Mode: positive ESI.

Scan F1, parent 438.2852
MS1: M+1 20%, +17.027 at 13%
(69.070, 2%) [C5H9+] (81.070, 1%) [C6H9+] (84.081, 1%) [C5H10N+] (86.097, 1%) [C5H12N+]
(90.031, 1%) (91.054, 1%) [C7H7+] (97.064, 1%) (105.070, 1%) [C8H9+]
(112.111, 1%) (117.070, 1%) [C9H9+] (125.094, 1%) (131.087, 3%)
(133.103, 1%) (145.101, 1%) [C11H13+] (169.101, 1%) [C13H13+] (177.090, 1%) [C11H13O2+]
(193.112, 1%) (208.134, 2%) [C12H18NO2+] (216.905, 1%) (220.134, 1%) [C13H18NO2+]
(262.181, 4%) [C16H24NO2+ (loss of C8H16O4)] (271.173, 1%) (308.188, 2%) (356.190, 1%)
(374.270, 3%) [C23H36NO3+ (loss of CH2O2 + H2O)] (392.279, 7%) [C23H38NO4+ (loss of CH2O2)] (420.272, 4%) (438.286, 100%) [C24H40NO6+ (precursor)]
Annotation?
Ion formula C24H40NO6+; adduct and structure open. tR 8.8 min. CE 32.

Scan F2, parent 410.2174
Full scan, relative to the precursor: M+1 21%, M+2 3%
(71.085, 3%) [C5H11+] (99.081, 4%) [C6H11O+] (105.070, 2%) [C8H9+] (130.050, 1%) [C5H8NO3+]
(147.081, 4%) [C10H11O+] (148.076, 3%) [C9H10NO+] (162.091, 1%) [C10H12NO+] (180.102, 3%) [C10H14NO2+]
(186.091, 2%) [C12H12NO+] (190.087, 1%) [C11H12NO2+] (214.087, 2%) [C13H12NO2+ (loss of C8H20O5)] (218.081, 6%) [C12H12NO3+ (loss of C9H20O4)]
(232.097, 3%) [C13H14NO3+ (loss of C8H18O4)] (236.089, 1%) (244.168, 2%) (245.154, 2%) [C16H21O2+ (loss of C5H11NO5)]
(260.093, 2%) (262.180, 11%) [C16H24NO2+ (loss of C5H8O5)] (280.190, 2%) [C16H26NO3+ (loss of C5H6O4)] (300.195, 4%) [C19H26NO2+ (loss of C2H6O5)]
(328.190, 3%) [C20H26NO3+ (loss of CH6O4)] (346.200, 5%) (350.196, 1%) [C19H28NO5+ (loss of C2H4O2)] (356.185, 1%) [C21H26NO4+ (loss of 3 H2O)]
(364.211, 5%) [C20H30NO5+ (loss of CH2O2)] (374.196, 7%) [C21H28NO5+ (loss of 2 H2O)] (392.206, 15%) [C21H30NO6+ (loss of H2O)] (410.217, 100%) [C21H32NO7+ (precursor)]
Identity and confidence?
Likely formula C21H31NO7 ([M+H]+, ion C21H32NO7+). tR 8.8 min. CE 32.

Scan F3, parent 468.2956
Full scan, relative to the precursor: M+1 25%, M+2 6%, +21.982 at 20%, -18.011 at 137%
(72.081, 15%) [C4H10N+] (72.938, 5%) (81.070, 13%) [C6H9+] (84.044, 5%) [C4H6NO+]
(84.081, 8%) [C5H10N+] (85.065, 5%) [C5H9O+] (98.097, 5%) [C6H12N+] (110.072, 8%)
(119.085, 5%) [C9H11+] (124.077, 13%) [C7H10NO+] (129.102, 6%) (133.102, 5%)
(142.086, 6%) [C7H12NO2+] (144.103, 5%) [C7H14NO2+] (159.118, 5%) (170.081, 30%) [C8H12NO3+]
(190.874, 7%) (203.105, 5%) (208.886, 7%) (261.186, 5%) [C17H25O2+]
(280.943, 10%) (294.926, 5%) (308.937, 8%) (319.806, 4%)
(432.277, 22%) (447.958, 4%) (450.285, 100%) [C25H40NO6+ (loss of H2O)] (468.295, 36%) [C25H42NO7+ (precursor)]
Annotation?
Ion formula C25H42NO7+; adduct and structure open. tR 8.8 min. CE 32.

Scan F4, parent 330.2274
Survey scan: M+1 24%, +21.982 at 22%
(60.081, 7%) [C3H10N+] (67.054, 14%) [C5H7+] (85.029, 8%) [C4H5O2+] (109.101, 73%) [C8H13+]
(127.112, 41%) [C8H15O+] (144.102, 4%) [C7H14NO2+ (loss of C10H18O3)] (145.050, 4%) [C6H9O4+ (loss of C11H23NO)] (271.154, 8%) [C14H23O5+ (loss of C3H9N)]
(330.228, 100%) [C17H32NO5+ (precursor)]
What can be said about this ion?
Ion formula C17H32NO5+; adduct and structure open. tR 8.8 min. CE 32.

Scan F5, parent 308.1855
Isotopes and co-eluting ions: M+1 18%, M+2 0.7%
(60.081, 3%) (85.029, 100%) [C4H5O2+] (123.044, 6%) [C7H7O2+ (loss of C10H19NO2)] (144.102, 3%)
(147.081, 32%) [C10H11O+ (loss of C7H15NO3)] (165.091, 26%) [C10H13O2+ (loss of C7H13NO2)] (249.112, 48%) [C14H17O4+ (loss of C3H9N)] (308.186, 75%) [C17H26NO4+ (precursor)]
Identity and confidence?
Ion formula C17H26NO4+; adduct and structure open. tR 8.8 min. CE 32.

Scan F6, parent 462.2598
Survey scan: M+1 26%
(79.054, 2%) (91.054, 3%) (93.070, 3%) (105.070, 5%) [C8H9+]
(110.072, 22%) [C5H8N3+] (117.070, 2%) (119.085, 3%) (129.070, 2%)
(131.086, 4%) (133.064, 3%) (133.101, 2%) (136.087, 11%) [C7H10N3+]
(145.063, 2%) (147.081, 4%) (156.077, 17%) [C6H10N3O2+] (175.149, 3%)
(182.092, 8%) [C8H12N3O2+] (187.147, 3%) (243.177, 2%) (247.170, 3%)
(398.244, 31%) [C23H32N3O3+ (loss of CH2O2 + H2O)] (400.259, 3%) (416.255, 4%) (417.283, 3%)
(444.249, 100%) [C24H34N3O5+ (loss of H2O)] (462.260, 81%) [C24H36N3O6+ (precursor)]
Which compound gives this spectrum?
Likely formula C24H35N3O6 ([M+H]+, ion C24H36N3O6+). tR 8.8 min. CE 32.
Structure candidates for C24H35N3O6 [M+H]+, most likely first: CCCCCC(O)C=CC1C(O)CC(=O)C1CC=CCC(=O)NC(Cc1cnc[nH]1)C(=O)O (in silico) 0.14 | something else 0.86

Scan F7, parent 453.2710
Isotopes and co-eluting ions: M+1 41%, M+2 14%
(83.061, 4%) [C4H7N2+] (84.080, 3%) (95.060, 4%) [C5H7N2+] (110.071, 35%) [C5H8N3+]
(111.055, 2%) [C5H7N2O+] (112.087, 2%) [C5H10N3+] (124.090, 2%) (156.077, 20%) [C6H10N3O2+]
(160.044, 2%) (301.232, 3%) (308.935, 2%) (328.240, 3%)
(329.224, 3%) [C20H29N2O2+ (loss of C2H8N2O4)] (337.224, 2%) [C17H29N4O3+ (loss of C5H8O3)] (346.249, 7%) [C20H32N3O2+ (loss of C2H5NO4)] (363.276, 5%) [C20H35N4O2+ (loss of C2H2O4)]
(373.220, 2%) (390.244, 5%) (407.267, 10%) [C21H35N4O4+ (loss of CH2O2)] (408.249, 4%) [C21H34N3O5+ (loss of CH3NO)]
(409.282, 5%) [C21H37N4O4+ (loss of CO2)] (453.271, 100%) [C22H37N4O6+ (precursor)]
What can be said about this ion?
Likely formula C22H36N4O6 ([M+H]+, ion C22H37N4O6+). tR 8.9 min. CE 32.

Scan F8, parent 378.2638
(56.050, 3%) [C3H6N+] (74.060, 11%) [C3H8NO+] (81.070, 1%) [C6H9+] (84.044, 3%) [C4H6NO+]
(91.054, 1%) [C7H7+] (107.049, 1%) [C7H7O+] (110.072, 7%) (119.048, 1%)
(126.091, 1%) [C7H12NO+] (136.075, 6%) [C8H10NO+] (138.092, 1%) [C8H12NO+] (143.086, 1%) [C11H11+]
(156.077, 6%) (164.109, 1%) (176.106, 1%) [C11H14NO+] (190.123, 1%) [C12H16NO+ (loss of C10H20O3)]
(192.102, 1%) [C11H14NO2+ (loss of C11H22O2)] (218.154, 1%) [C14H20NO+ (loss of C8H16O3)] (237.125, 2%) (248.167, 1%)
(250.179, 1%) (264.159, 1%) [C15H22NO3+ (loss of C7H14O)] (299.201, 2%) [C20H27O2+ (loss of C2H9NO2)] (317.214, 2%)
(354.704, 1%) (359.688, 3%) (360.257, 2%) (378.264, 100%) [C22H36NO4+ (precursor)]
Identity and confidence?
Ion formula C22H36NO4+; adduct and structure open. tR 8.9 min. CE 32.

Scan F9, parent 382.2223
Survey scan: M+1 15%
(71.086, 4%) [C5H11+] (99.080, 4%) [C6H11O+] (105.070, 1%) [C8H9+] (110.072, 1%)
(119.086, 3%) [C9H11+] (132.081, 1%) [C9H10N+] (145.064, 1%) (160.076, 1%) [C10H10NO+]
(161.096, 3%) [C11H13O+] (162.091, 5%) [C10H12NO+] (163.075, 1%) [C10H11O2+] (180.103, 7%) [C10H14NO2+]
(186.093, 1%) (204.102, 3%) [C12H14NO2+ (loss of C8H18O4)] (205.085, 2%) [C12H13O3+ (loss of C8H19NO3)] (263.164, 1%) [C16H23O3+ (loss of C4H9NO3)]
(274.186, 1%) (276.196, 9%) [C17H26NO2+ (loss of C3H6O4)] (300.196, 2%) [C19H26NO2+ (loss of CH6O4)] (302.181, 3%)
(318.206, 5%) [C19H28NO3+ (loss of CH2O2 + H2O)] (320.184, 6%) (328.192, 1%) (336.216, 4%)
(338.196, 13%) [C18H28NO5+ (loss of C2H4O)] (346.205, 4%) (364.213, 12%) [C20H30NO5+ (loss of H2O)] (382.223, 100%) [C20H32NO6+ (precursor)]
Identity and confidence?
Ion formula C20H32NO6+; adduct and structure open. tR 8.9 min. CE 32.

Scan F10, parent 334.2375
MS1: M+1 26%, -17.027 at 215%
(55.935, 2%) (81.070, 1%) [C6H9+] (91.054, 1%) [C7H7+] (105.070, 1%) [C8H9+]
(109.065, 1%) [C7H9O+] (114.128, 2%) [C7H16N+] (119.050, 1%) [C8H7O+] (121.064, 1%) [C8H9O+]
(126.128, 2%) [C8H16N+] (129.070, 1%) [C10H9+] (131.086, 1%) [C10H11+] (133.066, 1%) [C9H9O+]
(143.086, 1%) [C11H11+ (loss of C9H21NO3)] (150.128, 11%) [C10H16N+ (loss of C10H16O3)] (157.101, 2%) [C12H13+ (loss of C8H19NO3)] (159.081, 1%) [C11H11O+ (loss of C9H21NO2)]
(161.096, 2%) [C11H13O+ (loss of C9H19NO2)] (175.112, 2%) [C12H15O+ (loss of C8H17NO2)] (179.108, 1%) (185.097, 7%)
(203.107, 4%) [C13H15O2+ (loss of C7H17NO)] (203.144, 1%) [C14H19O+ (loss of C6H13NO2)] (215.144, 1%) [C15H19O+ (loss of C5H13NO2)] (232.172, 2%)
(281.191, 1%) [C20H25O+ (loss of 2 H2O + NH3)] (299.200, 3%) [C20H27O2+ (loss of H2O + NH3)] (316.228, 10%) [C20H30NO2+ (loss of H2O)] (334.238, 100%) [C20H32NO3+ (precursor)]
What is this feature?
Ion formula C20H32NO3+; adduct and structure open. tR 8.9 min. CE 32.

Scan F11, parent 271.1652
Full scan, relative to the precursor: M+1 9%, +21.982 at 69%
(55.055, 8%) [C4H7+] (67.054, 3%) [C5H7+] (81.070, 3%) [C6H9+ (loss of C7H14N2O4)] (83.061, 6%) [C4H7N2+ (loss of C9H16O4)]
(83.085, 4%) [C6H11+ (loss of C7H12N2O4)] (84.045, 23%) [C4H6NO+ (loss of C9H17NO3)] (97.101, 14%) [C7H13+ (loss of C6H10N2O4)] (101.071, 15%) [C4H9N2O+ (loss of C9H14O3)]
(125.096, 27%) [C8H13O+ (loss of C5H10N2O3)] (129.067, 31%) [C5H9N2O2+ (loss of C8H14O2)] (130.050, 100%) [C5H8NO3+ (loss of C8H15NO)] (130.073, 4%)
(131.086, 4%) (142.124, 11%) (143.086, 4%) (145.103, 4%)
(147.077, 44%) [C5H11N2O3+ (loss of C8H12O)] (157.102, 3%) (169.102, 4%) (171.117, 4%)
(183.116, 4%) (197.132, 3%) (209.133, 4%) (211.149, 4%)
(225.162, 4%) (235.146, 3%) (253.156, 8%) [C13H21N2O3+ (loss of H2O)] (254.139, 10%) [C13H20NO4+ (loss of NH3)]
Best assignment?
[M+H]+ of FA 8:1 amide of glutamine, C13H22N2O4; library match, given at the level the spectrum supports. The chain is known only by its carbons and double bonds. tR 8.9 min. CE 32.

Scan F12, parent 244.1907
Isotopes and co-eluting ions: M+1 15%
(69.070, 4%) (95.086, 3%) (113.034, 4%) (130.123, 7%) [C7H16NO+ (loss of C6H10O2)]
(166.846, 3%) (181.917, 6%) (197.932, 3%) (198.143, 4%)
(198.185, 100%) [C12H24NO+ (loss of CH2O2)] (218.867, 4%) (244.188, 20%)
Best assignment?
Likely formula C13H25NO3 ([M+H]+, ion C13H26NO3+). Class: Carboxylic acids and derivatives. tR 9.0 min. CE 32.

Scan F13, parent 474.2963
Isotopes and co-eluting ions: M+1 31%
(95.061, 12%) [C5H7N2+] (110.071, 14%) [C5H8N3+] (188.118, 3%) (202.134, 3%)
(222.149, 3%) (316.202, 7%) [C18H26N3O2+ (loss of C8H14O3)] (336.254, 6%) [C20H34NO3+ (loss of C6H6N2O2)] (412.297, 4%)
(430.307, 100%) [C25H40N3O3+ (loss of CO2)] (474.297, 38%) [C26H40N3O5+ (precursor)]
Identity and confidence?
Ion formula C26H40N3O5+; adduct and structure open. tR 9.0 min. CE 32.

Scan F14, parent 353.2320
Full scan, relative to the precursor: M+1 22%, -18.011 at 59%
(81.070, 46%) [C6H9+] (85.065, 23%) (95.086, 30%) [C7H11+] (99.081, 53%)
(119.086, 19%) [C9H11+] (129.070, 21%) [C10H9+] (131.086, 33%) [C10H11+] (133.101, 16%) [C10H13+]
(143.085, 21%) [C11H11+] (145.101, 33%) [C11H13+] (157.101, 31%) [C12H13+ (loss of C8H20O5)] (159.117, 17%) [C12H15+ (loss of C8H18O5)]
(169.101, 22%) [C13H13+ (loss of C7H20O5)] (171.117, 32%) [C13H15+ (loss of C7H18O5)] (183.117, 18%) [C14H15+ (loss of C6H18O5)] (185.133, 19%) [C14H17+ (loss of C6H16O5)]
(187.112, 22%) [C13H15O+ (loss of C7H18O4)] (197.133, 17%) (201.127, 15%) (205.123, 16%) [C13H17O2+ (loss of C7H16O3)]
(255.174, 20%) [C18H23O+ (loss of C2H10O4)] (259.169, 20%) (263.179, 17%) (273.184, 28%)
(281.190, 41%) [C20H25O+ (loss of H8O4)] (299.200, 100%) [C20H27O2+ (loss of 3 H2O)] (317.211, 67%) [C20H29O3+ (loss of 2 H2O)] (335.224, 15%)
Identity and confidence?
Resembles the [M+H]+ spectrum of 11-deoxy Prostaglandin F2-beta (CCCCCC(O)C=CC1CCC(O)C1CC=CCCCC(=O)O, m/z 339.2530); the precursor differs by +O -H2. Likely C20H32O5, observed as [M+H]+. The scaffold is a hypothesis. tR 9.0 min. CE 32.

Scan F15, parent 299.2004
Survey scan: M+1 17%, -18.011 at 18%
(81.070, 4%) [C6H9+] (93.070, 3%) [C7H9+] (95.086, 4%) [C7H11+] (105.070, 3%) [C8H9+ (loss of C12H18O2)]
(119.086, 3%) [C9H11+ (loss of C11H16O2)] (129.070, 5%) [C10H9+ (loss of C10H18O2)] (131.086, 5%) [C10H11+ (loss of C10H16O2)] (133.101, 3%) [C10H13+ (loss of C10H14O2)]
(143.086, 6%) [C11H11+ (loss of C9H16O2)] (145.101, 5%) [C11H13+ (loss of C9H14O2)] (155.085, 4%) [C12H11+ (loss of C8H16O2)] (157.101, 7%) [C12H13+ (loss of C8H14O2)]
(169.101, 6%) [C13H13+ (loss of C7H14O2)] (171.117, 10%) [C13H15+ (loss of C7H12O2)] (181.101, 3%) [C14H13+ (loss of C6H14O2)] (183.117, 5%) [C14H15+ (loss of C6H12O2)]
(185.133, 7%) [C14H17+ (loss of C6H10O2)] (187.112, 4%) [C13H15O+ (loss of C7H12O)] (195.117, 3%) [C15H15+ (loss of C5H12O2)] (197.132, 6%) [C15H17+ (loss of C5H10O2)]
(199.111, 4%) [C14H15O+ (loss of C6H12O)] (221.132, 3%) [C17H17+ (loss of C3H10O2)] (223.148, 3%) [C17H19+ (loss of C3H8O2)] (237.164, 3%) [C18H21+ (loss of C2H6O2)]
(239.185, 5%) (263.179, 7%) [C20H23+ (loss of 2 H2O)] (281.190, 18%) [C20H25O+ (loss of H2O)] (299.201, 100%) [C20H27O2+ (precursor)]
Which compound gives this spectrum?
Ion formula C20H27O2+; adduct and structure open. tR 9.0 min. CE 32.

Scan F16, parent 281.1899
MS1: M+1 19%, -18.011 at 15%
(81.070, 2%) [C6H9+] (95.086, 2%) [C7H11+ (loss of C13H14O)] (141.070, 2%) [C11H9+ (loss of C9H16O)] (145.101, 2%) [C11H13+ (loss of C9H12O)]
(155.086, 4%) [C12H11+ (loss of C8H14O)] (157.101, 2%) [C12H13+ (loss of C8H12O)] (167.086, 2%) [C13H11+ (loss of C7H14O)] (169.101, 6%) [C13H13+ (loss of C7H12O)]
(171.116, 3%) [C13H15+ (loss of C7H10O)] (181.101, 8%) [C14H13+ (loss of C6H12O)] (183.117, 6%) [C14H15+ (loss of C6H10O)] (185.096, 2%) [C13H13O+ (loss of C7H12)]
(185.133, 2%) [C14H17+ (loss of C6H8O)] (193.101, 3%) [C15H13+ (loss of C5H12O)] (195.117, 6%) [C15H15+ (loss of C5H10O)] (197.096, 2%) [C14H13O+ (loss of C6H12)]
(197.133, 7%) [C15H17+ (loss of C5H8O)] (199.111, 3%) (199.149, 2%) [C15H19+ (loss of C5H6O)] (207.117, 7%) [C16H15+ (loss of C4H10O)]
(221.133, 7%) [C17H17+ (loss of C3H8O)] (223.148, 8%) [C17H19+ (loss of C3H6O)] (225.125, 4%) (235.148, 4%) [C18H19+ (loss of C2H6O)]
(237.164, 6%) [C18H21+ (loss of C2H4O)] (253.204, 2%) (263.179, 20%) [C20H23+ (loss of H2O)] (281.190, 100%) [C20H25O+ (precursor)]
What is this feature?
Ion formula C20H25O+; adduct and structure open. tR 9.0 min. CE 32.

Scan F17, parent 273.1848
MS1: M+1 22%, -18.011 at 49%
(85.065, 2%) [C5H9O+ (loss of C13H16O)] (95.086, 6%) [C7H11+ (loss of C11H14O2)] (105.070, 4%) [C8H9+ (loss of C10H16O2)] (117.070, 4%) [C9H9+ (loss of C9H16O2)]
(129.070, 13%) [C10H9+ (loss of C8H16O2)] (131.086, 11%) [C10H11+ (loss of C8H14O2)] (143.086, 5%) [C11H11+ (loss of C7H14O2)] (145.101, 13%) [C11H13+ (loss of C7H12O2)]
(147.080, 2%) [C10H11O+ (loss of C8H14O)] (155.086, 12%) [C12H11+ (loss of C6H14O2)] (157.101, 5%) [C12H13+ (loss of C6H12O2)] (159.117, 4%) [C12H15+ (loss of C6H10O2)]
(169.101, 5%) [C13H13+ (loss of C5H12O2)] (171.117, 13%) [C13H15+ (loss of C5H10O2)] (173.097, 3%) [C12H13O+ (loss of C6H12O)] (181.101, 7%)
(185.133, 4%) [C14H17+ (loss of C4H8O2)] (195.117, 5%) [C15H15+ (loss of C3H10O2)] (197.132, 3%) [C15H17+ (loss of C3H8O2)] (199.112, 5%) [C14H15O+ (loss of C4H10O)]
(203.144, 3%) [C14H19O+ (loss of C4H6O)] (211.149, 7%) [C16H19+ (loss of C2H6O2)] (213.166, 3%) (217.160, 3%)
(229.158, 5%) [C16H21O+ (loss of C2H4O)] (237.164, 10%) [C18H21+ (loss of 2 H2O)] (255.174, 21%) [C18H23O+ (loss of H2O)] (273.185, 100%) [C18H25O2+ (precursor)]
What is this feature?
Ion formula C18H25O2+; adduct and structure open. tR 9.0 min. CE 32.

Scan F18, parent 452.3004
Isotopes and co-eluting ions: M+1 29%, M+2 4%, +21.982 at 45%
(69.070, 1%) [C5H9+] (72.081, 2%) [C4H10N+] (81.070, 1%) (113.065, 1%)
(113.085, 1%) (125.097, 1%) [C8H13O+] (145.101, 1%) [C11H13+] (159.117, 1%) [C12H15+]
(205.123, 1%) [C13H17O2+] (222.150, 1%) [C13H20NO2+] (236.165, 1%) [C14H22NO2+] (276.196, 6%) [C17H26NO2+ (loss of C8H16O4)]
(290.210, 1%) (317.210, 1%) [C20H29O3+ (loss of C5H13NO3)] (322.200, 2%) (336.218, 1%) [C19H30NO4+ (loss of C6H12O2)]
(346.239, 1%) [C21H32NO3+ (loss of C4H10O3)] (370.275, 1%) [C24H36NO2+ (loss of CH6O4)] (388.284, 6%) [C24H38NO3+ (loss of CH2O2 + H2O)] (406.295, 14%) [C24H40NO4+ (loss of CH2O2)]
(434.291, 5%) [C25H40NO5+ (loss of H2O)] (452.301, 100%) [C25H42NO6+ (precursor)]
Identity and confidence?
Ion formula C25H42NO6+; adduct and structure open. tR 9.0 min. CE 32.

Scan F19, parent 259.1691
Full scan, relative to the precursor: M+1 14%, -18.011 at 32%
(69.070, 2%) [C5H9+ (loss of C12H14O2)] (79.055, 3%) [C6H7+ (loss of C11H16O2)] (81.070, 4%) [C6H9+ (loss of C11H14O2)] (91.054, 4%) [C7H7+ (loss of C10H16O2)]
(93.070, 5%) [C7H9+ (loss of C10H14O2)] (105.070, 4%) [C8H9+ (loss of C9H14O2)] (107.086, 2%) [C8H11+ (loss of C9H12O2)] (117.070, 9%) [C9H9+ (loss of C8H14O2)]
(119.086, 4%) [C9H11+ (loss of C8H12O2)] (129.070, 4%) [C10H9+ (loss of C7H14O2)] (131.086, 24%) [C10H11+ (loss of C7H12O2)] (133.101, 3%) [C10H13+ (loss of C7H10O2)]
(143.086, 6%) [C11H11+ (loss of C6H12O2)] (145.101, 20%) [C11H13+ (loss of C6H10O2)] (157.101, 11%) [C12H13+ (loss of C5H10O2)] (159.117, 9%) [C12H15+ (loss of C5H8O2)]
(169.101, 3%) [C13H13+ (loss of C4H10O2)] (171.117, 5%) [C13H15+ (loss of C4H8O2)] (181.102, 4%) [C14H13+ (loss of C3H10O2)] (195.117, 3%) [C15H15+ (loss of C2H8O2)]
(197.133, 7%) [C15H17+ (loss of C2H6O2)] (199.111, 3%) (199.148, 11%) [C15H19+ (loss of C2H4O2)] (213.126, 4%)
(213.167, 2%) (223.148, 10%) [C17H19+ (loss of 2 H2O)] (241.159, 11%) [C17H21O+ (loss of H2O)] (259.169, 100%) [C17H23O2+ (precursor)]
What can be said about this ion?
Ion formula C17H23O2+; adduct and structure open. tR 9.0 min. CE 32.

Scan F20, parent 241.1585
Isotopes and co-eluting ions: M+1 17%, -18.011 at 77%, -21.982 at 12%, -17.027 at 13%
(85.029, 2%) (93.070, 2%) [C7H9+ (loss of C10H12O)] (105.070, 2%) [C8H9+ (loss of C9H12O)] (117.070, 2%) [C9H9+ (loss of C8H12O)]
(129.070, 4%) [C10H9+ (loss of C7H12O)] (131.086, 5%) [C10H11+ (loss of C7H10O)] (143.085, 7%) [C11H11+ (loss of C6H10O)] (145.102, 4%) [C11H13+ (loss of C6H8O)]
(155.086, 3%) [C12H11+ (loss of C5H10O)] (157.102, 13%) [C12H13+ (loss of C5H8O)] (159.117, 3%) [C12H15+ (loss of C5H6O)] (161.097, 2%) [C11H13O+ (loss of C6H8)]
(167.086, 3%) [C13H11+ (loss of C4H10O)] (169.102, 5%) [C13H13+ (loss of C4H8O)] (171.117, 5%) [C13H15+ (loss of C4H6O)] (181.101, 9%) [C14H13+ (loss of C3H8O)]
(183.117, 2%) [C14H15+ (loss of C3H6O)] (183.912, 4%) (185.132, 2%) [C14H17+ (loss of C3H4O)] (195.117, 6%) [C15H15+ (loss of C2H6O)]
(197.133, 16%) [C15H17+ (loss of C2H4O)] (199.116, 2%) (199.145, 3%) (213.164, 5%) [C16H21+ (loss of CO)]
(223.148, 21%) [C17H19+ (loss of H2O)] (227.020, 2%) (229.001, 3%) (241.158, 100%) [C17H21O+ (precursor)]
Annotation?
Ion formula C17H21O+; adduct and structure open. tR 9.0 min. CE 32.

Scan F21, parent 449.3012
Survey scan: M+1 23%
(50.028, 1%) (70.065, 10%) [C4H8N+] (71.085, 1%) (72.081, 1%) [C4H10N+]
(94.065, 2%) [C6H8N+] (99.080, 1%) (106.065, 1%) (108.081, 6%) [C7H10N+]
(116.071, 4%) [C5H10NO2+] (122.097, 1%) (148.113, 1%) [C10H14N+] (162.128, 2%) [C11H16N+]
(164.107, 1%) (178.124, 2%) [C11H16NO+] (194.118, 1%) (202.123, 1%) [C13H16NO+]
(208.133, 3%) [C12H18NO2+] (209.129, 1%) (220.132, 2%) (223.145, 3%) [C12H19N2O2+]
(234.149, 1%) (316.226, 3%) (334.238, 28%) [C20H32NO3+ (loss of C5H9NO2)] (386.271, 1%)
(404.280, 14%) [C24H38NO4+ (loss of CH3NO)] (431.288, 1%) (432.276, 2%) [C25H38NO5+ (loss of NH3)] (449.302, 100%) [C25H41N2O5+ (precursor)]
Identity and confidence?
Tentative composition C25H41N2O5+. tR 9.1 min. CE 32.

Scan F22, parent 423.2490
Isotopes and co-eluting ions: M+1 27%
(70.029, 2%) [C3H4NO+] (71.086, 3%) [C5H11+] (87.055, 5%) [C3H7N2O+] (91.054, 2%) [C7H7+]
(99.081, 4%) [C6H11O+] (117.070, 2%) [C9H9+] (131.086, 15%) [C10H11+] (133.101, 2%) [C10H13+]
(159.080, 2%) [C11H11O+] (175.113, 1%) [C12H15O+] (177.091, 3%) [C11H13O2+] (208.134, 3%) [C12H18NO2+]
(227.180, 1%) [C17H23+ (loss of C5H12N2O6)] (245.191, 3%) [C17H25O+ (loss of C5H10N2O5)] (246.112, 3%) [C14H16NO3+ (loss of C8H19NO3)] (273.185, 8%) [C18H25O2+ (loss of C4H10N2O4)]
(291.196, 2%) [C18H27O3+ (loss of C4H8N2O3)] (308.222, 4%) [C18H30NO3+ (loss of C4H5NO3)] (320.221, 2%) [C19H30NO3+ (loss of C3H5NO3)] (334.238, 3%) [C20H32NO3+ (loss of C2H3NO3)]
(342.208, 2%) [C21H28NO3+ (loss of CH7NO3)] (360.216, 2%) [C21H30NO4+ (loss of CH5NO2)] (377.244, 2%) [C21H33N2O4+ (loss of CH2O2)] (378.228, 5%) [C21H32NO5+ (loss of CH3NO)]
(379.259, 4%) [C21H35N2O4+ (loss of CO2)] (405.235, 2%) (406.222, 7%) [C22H32NO6+ (loss of NH3)] (423.249, 100%) [C22H35N2O6+ (precursor)]
What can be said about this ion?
Likely formula C22H34N2O6 ([M+H]+, ion C22H35N2O6+). tR 9.1 min. CE 32.

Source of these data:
Source: Homo sapiens
Acquired on: Thermo Q Exactive HF-X Orbitrap
Study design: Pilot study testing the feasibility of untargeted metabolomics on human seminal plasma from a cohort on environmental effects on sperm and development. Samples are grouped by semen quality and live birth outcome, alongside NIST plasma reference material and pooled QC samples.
Birth outcome: Live birth
Clinical group: low semen quality
Material: seminal plasma
Run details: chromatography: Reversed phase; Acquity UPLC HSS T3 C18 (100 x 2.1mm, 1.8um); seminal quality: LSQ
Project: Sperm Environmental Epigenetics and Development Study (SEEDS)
